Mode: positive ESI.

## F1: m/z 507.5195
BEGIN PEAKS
(158.969 6)
(176.069 5)
(186.220 6) = C12H28N+
(214.222 9)
(214.254 77) = C14H32N+
(215.236 7) = C14H31O+
(216.928 5)
(257.264 5)
(268.242 8)
(268.298 100) = C18H38N+
(269.296 21) = C17H37N2+
(270.310 6)
(504.475 7)
(507.521 81) = precursor
END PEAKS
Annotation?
Likely formula C33H66N2O ([M+H]+, ion C33H67N2O+). (p = 0.93). Eluted at 10.2 min.
Ranked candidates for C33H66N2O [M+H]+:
  CCCCCCCCC=CCCCCCCCCNC(=O)NCCCCCCCCCCCCCC (in silico), p=0.20
  none of these, p=0.80

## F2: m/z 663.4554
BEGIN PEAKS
(158.966 5)
(226.957 13)
(383.144 14)
(439.197 31)
(440.209 11)
(495.261 100) = C30H40O4P+
(496.271 35)
(497.247 6)
(551.324 62) = C34H48O4P+
(552.333 17)
(607.320 5)
(607.391 25) = C38H56O4P+
(608.391 12)
(663.454 6) = precursor
END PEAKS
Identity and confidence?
Ion formula C42H64O4P+; adduct and structure open. (p = 0.95). Eluted at 9.7 min.

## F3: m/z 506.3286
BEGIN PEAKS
(109.106 29)
(126.025 33)
(133.106 29)
(149.136 29)
(159.121 30) = C9H19S+
(161.136 43) = C9H21S+
(175.149 25) = C13H19+
(201.166 100) = C12H25S+
(202.171 24)
(215.181 59)
(250.114 38)
(257.226 22) = C19H29+
(381.317 33)
(506.328 39) = precursor
END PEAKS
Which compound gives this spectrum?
Likely formula C29H51NO6S ([M+H-2H2O]+, ion C29H48NO4S+). (p = 0.90). Eluted at 5.4 min.
Ranked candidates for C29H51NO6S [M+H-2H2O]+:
  3alpha,7alpha-dihydroxy-5beta-cholestan-26-oyl taurine, CC(CCCC(C)C1CCC2C3C(O)CC4CC(O)CCC4(C)C3CCC12C)C(=O)NCCS(=O)(=O)O, p=0.48
  none of these, p=0.52

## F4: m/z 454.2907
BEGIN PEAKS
(98.987 6)
(109.106 6)
(121.072 4)
(123.115 4)
(124.022 4)
(129.072 4)
(173.025 5)
(198.052 4)
(223.196 4)
(282.279 37) = C18H36NO+
(283.272 5)
(313.272 100) = C19H37O3+
(314.272 19)
END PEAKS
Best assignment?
Fragments are those of a lysophosphatidylethanolamine. Mass fits LPE 16:0, C21H44NO7P, as [M+H]+. Eluted at 5.8 min.

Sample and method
Source given for the study: animalia
MS platform: maXis
Preparation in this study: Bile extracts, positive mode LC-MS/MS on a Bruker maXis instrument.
Material: bile
Method: positive mode LC-MS/MS, maXis
Title: Bile Extracts from over 1600 animals Positive mode
Accession: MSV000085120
